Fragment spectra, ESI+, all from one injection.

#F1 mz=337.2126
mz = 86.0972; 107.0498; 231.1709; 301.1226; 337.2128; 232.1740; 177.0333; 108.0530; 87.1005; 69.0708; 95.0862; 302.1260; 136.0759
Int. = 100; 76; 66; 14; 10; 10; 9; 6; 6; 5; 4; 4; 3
assignment = C5H12N+; C7H7O+; C11H23N2O3+; -; C18H29N2O4+ (precursor); -; -; -; -; C5H9+; C7H11+; -; -
-> Ion C18H29N2O4+, likely [M+H]+ of C18H28N2O4; structure open. Likely class: Carboxylic acids and derivatives. Estimated probability 0.98. Observed at 488 s.

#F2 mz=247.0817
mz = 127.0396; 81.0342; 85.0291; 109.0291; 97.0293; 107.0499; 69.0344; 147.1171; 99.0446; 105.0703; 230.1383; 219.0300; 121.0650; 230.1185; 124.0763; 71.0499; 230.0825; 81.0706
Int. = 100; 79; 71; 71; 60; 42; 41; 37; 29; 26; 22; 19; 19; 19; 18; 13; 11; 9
assignment = C6H7O3+; C5H5O+; C4H5O2+; C6H5O2+; C5H5O2+; C7H7O+; C4H5O+; -; C5H7O2+; C8H9+; -; -; C8H9O+; -; -; C4H7O+; -; C6H9+
-> Ion formula C10H15O7+; adduct and structure open. Estimated probability 0.99. Observed at 505 s.

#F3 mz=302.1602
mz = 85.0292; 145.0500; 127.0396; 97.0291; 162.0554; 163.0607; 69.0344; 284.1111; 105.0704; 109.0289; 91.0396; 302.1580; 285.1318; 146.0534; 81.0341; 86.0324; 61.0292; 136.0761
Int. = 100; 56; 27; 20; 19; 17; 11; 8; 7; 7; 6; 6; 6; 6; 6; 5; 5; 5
assignment = C4H5O2+; C6H9O4+; C6H7O3+; C5H5O2+; C9H8NO2+; C6H11O5+; C4H5O+; -; C8H9+; C6H5O2+; C3H7O3+; C14H24NO6+ (precursor); -; -; C5H5O+; -; C2H5O2+; -
-> [M+NH4]+ of C14H20O6: Phenylethyl 2-Glucoside, OCC1OC(OCCc2ccccc2)C(O)C(O)C1O, or an isomer much like it. Estimated probability 0.91. Observed at 496 s.
Ranked candidates for C14H20O6 [M+NH4]+: Phenylethyl 2-Glucoside, OCC1OC(OCCc2ccccc2)C(O)C(O)C1O, p=91%; none of these, p=9%

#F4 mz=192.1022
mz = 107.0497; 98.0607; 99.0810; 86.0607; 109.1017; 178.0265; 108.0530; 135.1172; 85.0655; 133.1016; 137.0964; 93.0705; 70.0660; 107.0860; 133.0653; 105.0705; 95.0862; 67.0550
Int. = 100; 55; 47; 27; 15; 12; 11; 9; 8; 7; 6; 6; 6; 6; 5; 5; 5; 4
assignment = C7H7O+ (loss of C4H7NO); C5H8NO+ (loss of C6H6O); C6H11O+ (loss of C5H3NO); C4H8NO+; C8H13+ (loss of C3HNO2); -; -; -; C5H9O+; C10H13+ (loss of CHNO2); C9H13O+ (loss of C2HNO); C7H9+ (loss of C4H5NO2); C4H8N+; C8H11+ (loss of C3H3NO2); C9H9O+ (loss of C2H5NO); C8H9+ (loss of C3H5NO2); C7H11+ (loss of C4H3NO2); -
-> Ion formula C11H14NO2+; adduct and structure open. Estimated probability 1.00. Observed at 491 s.

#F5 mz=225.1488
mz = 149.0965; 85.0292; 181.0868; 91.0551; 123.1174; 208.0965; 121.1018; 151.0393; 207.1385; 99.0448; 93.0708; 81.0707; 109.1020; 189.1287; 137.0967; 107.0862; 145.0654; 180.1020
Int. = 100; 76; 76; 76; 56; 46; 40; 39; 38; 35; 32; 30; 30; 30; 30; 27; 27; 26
assignment = C10H13O+ (loss of C3H8O2); C4H5O2+; C10H13O3+ (loss of C3H8); C7H7+; C9H15+; -; C9H13+; -; C13H19O2+ (loss of H2O); C5H7O2+; C7H9+; C6H9+; C8H13+; C13H17O+ (loss of 2 H2O); C9H13O+ (loss of C4H8O2); C8H11+; C10H9O+ (loss of C3H12O2); -
-> Ion formula C13H21O3+; adduct and structure open. Estimated probability 1.00. Observed at 507 s.

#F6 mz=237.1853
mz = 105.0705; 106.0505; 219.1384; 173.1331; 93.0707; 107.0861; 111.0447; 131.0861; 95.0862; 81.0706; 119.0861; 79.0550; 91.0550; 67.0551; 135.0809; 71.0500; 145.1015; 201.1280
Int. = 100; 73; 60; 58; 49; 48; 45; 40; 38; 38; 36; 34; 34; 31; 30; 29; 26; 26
assignment = C8H9+; -; -; C13H17+ (loss of C2H8O2); C7H9+; C8H11+; C6H7O2+; -; C7H11+; C6H9+; C9H11+; C6H7+; C7H7+; C5H7+; C9H11O+; C4H7O+; -; -
-> Ion C15H25O2+, likely [M+H]+ of C15H24O2; structure open. Estimated probability 0.96. Observed at 511 s.

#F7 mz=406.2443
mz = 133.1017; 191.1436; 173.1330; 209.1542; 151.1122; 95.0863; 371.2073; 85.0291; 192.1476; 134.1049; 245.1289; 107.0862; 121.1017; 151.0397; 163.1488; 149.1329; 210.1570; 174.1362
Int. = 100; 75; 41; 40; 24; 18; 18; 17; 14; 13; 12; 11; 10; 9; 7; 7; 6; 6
assignment = C10H13+; C13H19O+; C13H17+; C13H21O2+; C10H15O+; C7H11+; C19H31O7+ (loss of H2O + NH3); C4H5O2+; -; -; -; C8H11+; C9H13+; C8H7O3+; C12H19+; C11H17+; -; -
-> Ion C19H36NO8+, likely [M+NH4]+ of C19H32O8; structure open. Estimated probability 0.97. Observed at 510 s.
Ranked candidates for C19H32O8 [M+NH4]+: CC(=O)CCC1=C(C)C(OC2OC(CO)C(O)C(O)C2O)C(O)CC1(C)C, p=6%; Icariside B8, CC(=O)CCC1=C(C)C(O)C(OC2OC(CO)C(O)C(O)C2O)CC1(C)C, p=6%; CC(=O)CCC1C(C)=CC(OC2OC(CO)C(O)C(O)C2O)C(O)C1(C)C, p=3%; none of these, p=85%

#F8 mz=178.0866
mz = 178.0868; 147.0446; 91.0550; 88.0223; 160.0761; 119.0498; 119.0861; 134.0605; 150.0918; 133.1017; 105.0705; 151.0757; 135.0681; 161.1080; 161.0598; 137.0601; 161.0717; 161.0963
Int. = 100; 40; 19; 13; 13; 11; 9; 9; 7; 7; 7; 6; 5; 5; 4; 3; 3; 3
assignment = C10H12NO2+ (precursor); C9H7O2+ (loss of CH5N); C7H7+ (loss of C3H5NO2); -; C10H10NO+ (loss of H2O); C8H7O+ (loss of C2H5NO); C9H11+ (loss of CHNO2); C8H8NO+ (loss of C2H4O); C9H12NO+ (loss of CO); -; C8H9+ (loss of C2H3NO2); C9H11O2+ (loss of HCN); C8H9NO+•; -; C10H9O2+ (loss of NH3); C8H9O2+ (loss of C2H3N); -; -
-> Ion formula C10H12NO2+; adduct and structure open. Estimated probability 0.99. Observed at 513 s.
Ranked candidates for C10H13NO3 [M+H-H2O]+: Tyrosine methyl ester, COC(=O)C(N)Cc1ccc(O)cc1, p=4%; N-Methyltyrosine, CNC(Cc1ccc(O)cc1)C(=O)O, p=4%; N-Acetyldopamine, CC(=O)NCCc1ccc(O)c(O)c1, p=3%; none of these, p=89%

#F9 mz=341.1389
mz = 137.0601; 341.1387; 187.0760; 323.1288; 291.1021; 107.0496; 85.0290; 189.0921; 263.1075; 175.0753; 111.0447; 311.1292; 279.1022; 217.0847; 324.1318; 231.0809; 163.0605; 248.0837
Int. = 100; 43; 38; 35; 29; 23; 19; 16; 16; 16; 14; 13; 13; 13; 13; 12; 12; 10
assignment = C8H9O2+; C20H21O5+ (precursor); C12H11O2+; C20H19O4+ (loss of H2O); -; C7H7O+; C4H5O2+; C12H13O2+; C18H15O2+ (loss of C2H6O3); C11H11O2+; C6H7O2+; C19H19O4+ (loss of CH2O); C18H15O3+ (loss of C2H6O2); -; -; C17H11O+; C6H11O5+; C17H12O2+•
-> Ion formula C20H21O5+; adduct and structure open. Estimated probability 1.00. Observed at 486 s.

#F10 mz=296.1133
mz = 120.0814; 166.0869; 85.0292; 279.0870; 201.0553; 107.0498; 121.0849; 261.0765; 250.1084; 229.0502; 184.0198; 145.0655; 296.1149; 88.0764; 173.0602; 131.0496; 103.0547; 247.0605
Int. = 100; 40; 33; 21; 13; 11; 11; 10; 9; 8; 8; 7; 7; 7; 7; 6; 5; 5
assignment = C8H10N+; C9H12NO2+; C4H5O2+; C14H15O6+ (loss of NH3); C12H9O3+ (loss of C2H9NO3); C7H7O+; -; C14H13O5+ (loss of H2O + NH3); C13H16NO4+ (loss of CH2O2); C13H9O4+ (loss of CH9NO2); -; C10H9O+; C14H18NO6+ (precursor); C4H10NO+; C11H9O2+; C9H7O+; C8H7+; C13H11O5+ (loss of CH7NO)
-> Ion formula C14H18NO6+; adduct and structure open. Likely class: Carboxylic acids and derivatives. Estimated probability 1.00. Observed at 484 s.

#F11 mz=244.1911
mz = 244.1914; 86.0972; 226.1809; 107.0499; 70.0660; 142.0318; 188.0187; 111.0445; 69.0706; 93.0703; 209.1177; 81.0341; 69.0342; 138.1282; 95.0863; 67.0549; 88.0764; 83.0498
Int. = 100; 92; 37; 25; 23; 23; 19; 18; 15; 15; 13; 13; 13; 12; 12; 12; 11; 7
assignment = C13H26NO3+ (precursor); C5H12N+; C13H24NO2+ (loss of H2O); C7H7O+; C4H8N+; -; -; C6H7O2+; C5H9+; C7H9+; -; C5H5O+; C4H5O+; C9H16N+; C7H11+; C5H7+; C4H10NO+; C5H7O+
-> Ion formula C13H26NO3+; adduct and structure open. Estimated probability 0.99. Observed at 489 s.

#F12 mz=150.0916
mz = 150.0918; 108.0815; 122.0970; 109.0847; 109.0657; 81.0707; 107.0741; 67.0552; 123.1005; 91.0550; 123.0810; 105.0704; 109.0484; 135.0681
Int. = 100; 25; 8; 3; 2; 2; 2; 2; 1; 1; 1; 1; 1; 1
assignment = C9H12NO+ (precursor); C7H10N+ (loss of C2H2O); C8H12N+ (loss of CO); -; C7H9O+ (loss of C2H3N); C6H9+ (loss of C3H3NO); -; C5H7+ (loss of C4H5NO); -; C7H7+ (loss of C2H5NO); C8H11O+ (loss of HCN); C8H9+ (loss of CH3NO); -; -
-> Ion formula C9H12NO+; adduct and structure open. Estimated probability 1.00. Observed at 500 s.

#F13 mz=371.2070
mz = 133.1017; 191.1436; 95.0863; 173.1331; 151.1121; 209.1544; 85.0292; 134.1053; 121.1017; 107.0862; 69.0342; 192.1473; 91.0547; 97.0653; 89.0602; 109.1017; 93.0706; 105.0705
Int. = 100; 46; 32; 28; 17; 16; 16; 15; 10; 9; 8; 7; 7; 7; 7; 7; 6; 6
assignment = C10H13+; C13H19O+; C7H11+; C13H17+; C10H15O+; C13H21O2+; C4H5O2+; -; C9H13+; C8H11+; C4H5O+; -; C7H7+; C6H9O+; C4H9O2+; C8H13+; C7H9+; C8H9+
-> Ion formula C19H31O7+; adduct and structure open. Likely class: Prenol lipids. Estimated probability 1.00. Observed at 510 s.

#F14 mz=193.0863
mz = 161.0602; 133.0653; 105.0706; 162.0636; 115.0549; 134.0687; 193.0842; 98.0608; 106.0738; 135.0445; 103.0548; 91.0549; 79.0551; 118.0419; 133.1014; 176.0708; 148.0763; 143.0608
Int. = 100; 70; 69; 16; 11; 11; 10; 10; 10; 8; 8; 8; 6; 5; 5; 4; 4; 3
assignment = C10H9O2+ (loss of CH4O); C9H9O+ (loss of C2H4O2); C8H9+ (loss of C3H4O3); -; C9H7+ (loss of C2H6O3); -; -; -; -; C8H7O2+ (loss of C3H6O); C8H7+ (loss of C3H6O3); C7H7+; C6H7+; -; -; -; -; -
-> Ion formula C11H13O3+; adduct and structure open. Estimated probability 1.00. Observed at 506 s.

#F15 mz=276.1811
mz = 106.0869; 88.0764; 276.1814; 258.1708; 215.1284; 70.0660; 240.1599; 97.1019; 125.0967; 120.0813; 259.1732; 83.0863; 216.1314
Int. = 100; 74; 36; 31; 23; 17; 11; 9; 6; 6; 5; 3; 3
assignment = C4H12NO2+; C4H10NO+; C13H26NO5+ (precursor); C13H24NO4+ (loss of H2O); C11H19O4+ (loss of C2H7NO); C4H8N+; C13H22NO3+ (loss of 2 H2O); C7H13+; C8H13O+; C8H10N+; -; -; -
-> Ion C13H26NO5+, likely [M+H]+ of C13H25NO5; structure open. Estimated probability 0.98. Observed at 507 s.
Ranked candidates for C13H25NO5 [M+H]+: O=C(O)CCCCCCCC(=O)OCCNCCO (in silico), p=19%; O=C(O)CCCCCCCC(=O)N(CCO)CCO (in silico), p=5%; none of these, p=76%

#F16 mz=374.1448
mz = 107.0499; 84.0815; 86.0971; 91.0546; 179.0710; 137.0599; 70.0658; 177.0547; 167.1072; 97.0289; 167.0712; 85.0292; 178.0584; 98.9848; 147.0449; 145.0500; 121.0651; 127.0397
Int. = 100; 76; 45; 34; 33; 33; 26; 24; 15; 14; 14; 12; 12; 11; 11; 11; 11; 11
assignment = C7H7O+; -; -; C7H7+; C10H11O3+; C8H9O2+; -; C10H9O3+; C10H15O2+; C5H5O2+; C9H11O3+; C4H5O2+; -; -; C9H7O2+; C6H9O4+; C8H9O+; C6H7O3+
-> Ion formula C16H24NO9+; adduct and structure open. Estimated probability 0.99. Observed at 502 s.

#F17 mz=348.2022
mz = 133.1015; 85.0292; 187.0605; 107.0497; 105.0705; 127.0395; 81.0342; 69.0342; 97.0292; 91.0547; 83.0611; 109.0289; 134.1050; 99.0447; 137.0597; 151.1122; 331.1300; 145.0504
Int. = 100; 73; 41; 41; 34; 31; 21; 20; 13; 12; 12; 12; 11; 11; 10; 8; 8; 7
assignment = C10H13+; C4H5O2+; C8H11O5+; C7H7O+; C8H9+; C6H7O3+; C5H5O+; C4H5O+; C5H5O2+; C7H7+; -; C6H5O2+; -; C5H7O2+; C8H9O2+; C10H15O+; -; C6H9O4+
-> Ion C16H30NO7+, likely [M+NH4]+ of C16H26O7; structure open. Estimated probability 0.99. Observed at 485 s.

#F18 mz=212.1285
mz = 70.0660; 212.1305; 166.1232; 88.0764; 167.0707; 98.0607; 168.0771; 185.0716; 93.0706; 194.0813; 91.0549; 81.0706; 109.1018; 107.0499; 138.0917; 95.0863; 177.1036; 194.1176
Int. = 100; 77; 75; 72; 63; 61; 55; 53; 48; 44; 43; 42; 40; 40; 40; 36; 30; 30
assignment = C4H8N+; C11H18NO3+ (precursor); C10H16NO+ (loss of CH2O2); C4H10NO+; C9H11O3+ (loss of C2H7N); C5H8NO+; -; -; C7H9+; -; C7H7+; C6H9+; C8H13+; C7H7O+; C8H12NO+ (loss of C3H6O2); C7H11+; -; C11H16NO2+ (loss of H2O)
-> Ion formula C11H18NO3+; adduct and structure open. Estimated probability 1.00. Observed at 514 s.

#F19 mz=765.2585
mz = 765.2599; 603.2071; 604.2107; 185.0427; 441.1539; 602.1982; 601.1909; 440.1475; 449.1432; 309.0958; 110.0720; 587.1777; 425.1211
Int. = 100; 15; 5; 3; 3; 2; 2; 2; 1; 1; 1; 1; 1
assignment = C34H46NaO18+ (precursor); C28H36NaO13+; -; C6H10NaO5+; C22H26NaO8+; -; C28H34NaO13+; C22H25NaO8+•; C20H26NaO10+; -; -; -; -
-> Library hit: Eleutheroside E; C34H46O18; [M+Na]+; COc1cc(C2OCC3C(c4cc(OC)c(OC5OC(CO)C(O)C(O)C5O)c(OC)c4)OCC23)cc(OC)c1OC1OC(CO)C(O)C(O)C1O. Regioisomers cannot be ruled out by MS2. Observed at 516 s.

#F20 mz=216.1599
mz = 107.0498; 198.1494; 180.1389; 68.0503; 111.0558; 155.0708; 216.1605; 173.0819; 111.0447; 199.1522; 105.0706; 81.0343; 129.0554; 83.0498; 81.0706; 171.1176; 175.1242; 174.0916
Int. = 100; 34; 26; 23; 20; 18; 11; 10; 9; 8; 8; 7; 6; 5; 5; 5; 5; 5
assignment = C7H7O+; C11H20NO2+ (loss of H2O); C11H18NO+ (loss of 2 H2O); C4H6N+; -; -; C11H22NO3+ (precursor); -; C6H7O2+; -; C8H9+; C5H5O+; C6H9O3+ (loss of C5H13N); C5H7O+; C6H9+; -; -; -
-> Ion C11H22NO3+, likely [M+H]+ of C11H21NO3; structure open. Estimated probability 0.93. Observed at 513 s.

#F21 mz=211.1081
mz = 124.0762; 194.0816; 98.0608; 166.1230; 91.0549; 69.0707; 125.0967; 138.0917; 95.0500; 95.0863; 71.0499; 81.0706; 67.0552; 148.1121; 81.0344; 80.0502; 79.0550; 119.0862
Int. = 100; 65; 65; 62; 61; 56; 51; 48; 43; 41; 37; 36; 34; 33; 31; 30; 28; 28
assignment = C7H10NO+ (loss of C3H5NO2); C10H12NO3+ (loss of NH3); C5H8NO+; -; C7H7+; C5H9+; C8H13O+ (loss of C2H2N2O2); C8H12NO+ (loss of C2H3NO2); C6H7O+; C7H11+; C4H7O+; C6H9+; C5H7+; -; C5H5O+; C5H6N+; C6H7+; C9H11+ (loss of CH4N2O3)
-> Ion formula probably C10H15N2O3+. Estimated probability 0.87. Observed at 496 s.

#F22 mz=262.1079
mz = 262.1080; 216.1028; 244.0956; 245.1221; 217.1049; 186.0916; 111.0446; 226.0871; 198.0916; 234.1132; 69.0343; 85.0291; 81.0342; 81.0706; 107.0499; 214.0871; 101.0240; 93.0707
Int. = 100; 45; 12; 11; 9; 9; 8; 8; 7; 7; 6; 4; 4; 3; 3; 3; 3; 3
assignment = C14H16NO4+ (precursor); C13H14NO2+ (loss of CH2O2); -; -; -; C12H12NO+ (loss of C2H4O3); C6H7O2+; C14H12NO2+ (loss of 2 H2O); C13H12NO+ (loss of CH2O2 + H2O); C13H16NO3+ (loss of CO); C4H5O+; C4H5O2+; C5H5O+; C6H9+; C7H7O+; C13H12NO2+ (loss of CH4O2); C4H5O3+; C7H9+
-> Ion C14H16NO4+, likely [M+H]+ of C14H15NO4; structure open. Estimated probability 0.89. Observed at 507 s.

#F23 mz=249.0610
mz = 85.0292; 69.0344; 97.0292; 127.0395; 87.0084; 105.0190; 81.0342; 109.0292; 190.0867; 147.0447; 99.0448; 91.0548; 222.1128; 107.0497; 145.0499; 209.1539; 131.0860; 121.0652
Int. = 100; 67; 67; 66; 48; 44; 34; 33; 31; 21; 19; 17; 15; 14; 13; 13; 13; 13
assignment = C4H5O2+; C4H5O+; C5H5O2+; C6H7O3+; C3H3O3+; C3H5O4+; C5H5O+; C6H5O2+; -; -; C5H7O2+; C7H7+; -; C7H7O+; C6H9O4+; -; -; -
-> Ion formula C9H13O8+; adduct and structure open. Estimated probability 1.00. Observed at 498 s.
Ranked candidates for C9H14O9 [M+H-H2O]+: O=C(O)CC(=O)OCC1OC(O)C(O)C(O)C1O, p=31%; O=CC(O)C(O)C(O)C(O)COC(=O)CC(=O)O, p=4%; none of these, p=65%

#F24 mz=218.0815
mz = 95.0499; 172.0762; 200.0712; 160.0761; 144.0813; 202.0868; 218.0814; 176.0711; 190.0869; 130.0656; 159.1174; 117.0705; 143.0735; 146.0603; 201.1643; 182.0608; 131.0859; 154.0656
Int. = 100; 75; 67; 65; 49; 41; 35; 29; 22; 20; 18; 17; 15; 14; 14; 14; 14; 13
assignment = C6H7O+; C11H10NO+ (loss of CH2O2); C12H10NO2+ (loss of H2O); C10H10NO+ (loss of C2H2O2); C10H10N+ (loss of C2H2O3); -; C12H12NO3+ (precursor); C10H10NO2+ (loss of C2H2O); C11H12NO2+ (loss of CO); C9H8N+ (loss of C3H4O3); -; C9H9+; C10H9N+•; C9H8NO+ (loss of C3H4O2); -; C12H8NO+ (loss of 2 H2O); C10H11+ (loss of C2HNO3); C11H8N+ (loss of CH2O2 + H2O)
-> Ion formula C12H12NO3+; adduct and structure open. Estimated probability 0.99. Observed at 490 s.

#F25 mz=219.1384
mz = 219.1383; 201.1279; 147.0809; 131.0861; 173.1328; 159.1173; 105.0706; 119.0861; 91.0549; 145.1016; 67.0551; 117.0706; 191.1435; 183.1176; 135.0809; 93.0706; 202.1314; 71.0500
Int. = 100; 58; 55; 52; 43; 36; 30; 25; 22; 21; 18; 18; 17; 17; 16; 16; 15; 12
assignment = C14H19O2+ (precursor); C14H17O+ (loss of H2O); C10H11O+ (loss of C4H8O); C10H11+ (loss of C4H8O2); C13H17+ (loss of CH2O2); C12H15+ (loss of C2H4O2); C8H9+; C9H11+; C7H7+; C11H13+ (loss of C3H6O2); C5H7+; C9H9+; C13H19O+ (loss of CO); C14H15+ (loss of 2 H2O); C9H11O+ (loss of C5H8O); C7H9+; -; C4H7O+
-> Ion formula C14H19O2+; adduct and structure open. Estimated probability 1.00. Observed at 500 s.

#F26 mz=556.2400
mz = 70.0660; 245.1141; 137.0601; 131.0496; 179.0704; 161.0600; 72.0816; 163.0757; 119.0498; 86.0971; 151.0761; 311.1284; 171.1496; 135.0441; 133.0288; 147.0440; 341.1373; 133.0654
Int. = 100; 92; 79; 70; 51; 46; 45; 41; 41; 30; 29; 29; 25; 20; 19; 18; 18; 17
assignment = -; -; C8H9O2+; C9H7O+; C10H11O3+; C10H9O2+; -; C10H11O2+; C8H7O+; -; C9H11O2+; -; -; C8H7O2+; C8H5O2+; C9H7O2+; -; C9H9O+
-> Ion formula C26H38NO12+; adduct and structure open. Estimated probability 1.00. Observed at 496 s.

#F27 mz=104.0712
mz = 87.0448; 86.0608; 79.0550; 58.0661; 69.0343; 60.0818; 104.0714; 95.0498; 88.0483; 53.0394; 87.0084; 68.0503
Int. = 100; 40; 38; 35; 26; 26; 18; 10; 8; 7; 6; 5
assignment = C4H7O2+ (loss of NH3); C4H8NO+ (loss of H2O); -; C3H8N+ (loss of CH2O2); C4H5O+ (loss of H2O + NH3); C3H10N+ (loss of CO2); C4H10NO2+ (precursor); -; -; -; -; C4H6N+ (loss of 2 H2O)
-> Ion C4H10NO2+, likely [M+H]+ of C4H9NO2; structure open. Estimated probability 0.99. Observed at 509 s.
Ranked candidates for C4H9NO2 [M+H]+: gamma-Aminobutyric acid, NCCCC(=O)O, p=13%; none of these, p=87%

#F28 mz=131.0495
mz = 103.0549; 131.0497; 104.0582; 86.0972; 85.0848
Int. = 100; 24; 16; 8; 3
assignment = C8H7+ (loss of CO); C9H7O+ (precursor); -; -; -
-> Ion formula C9H7O+; adduct and structure open. Estimated probability 0.96. Observed at 500 s.

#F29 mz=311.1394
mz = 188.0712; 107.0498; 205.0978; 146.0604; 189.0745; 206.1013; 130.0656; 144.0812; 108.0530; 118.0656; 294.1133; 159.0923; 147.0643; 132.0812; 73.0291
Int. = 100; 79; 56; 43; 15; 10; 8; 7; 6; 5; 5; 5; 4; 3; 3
assignment = C11H10NO2+; C7H7O+; C11H13N2O2+; C9H8NO+; -; -; C9H8N+ indolylmethyl (quinolinium); C10H10N+; -; C8H8N+; C18H16NO3+ (loss of NH3); C10H11N2+ tryptophan immonium; -; C9H10N+; -
-> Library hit: O=C(O)C(Cc1c[nH]c2ccccc12)NCc1ccccc1O; C18H18N2O3; [M+H]+. Observed at 503 s.

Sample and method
Species: Cyrtopodium glutiniferum
Mass spectrometer: Q Exactive Plus
Preparation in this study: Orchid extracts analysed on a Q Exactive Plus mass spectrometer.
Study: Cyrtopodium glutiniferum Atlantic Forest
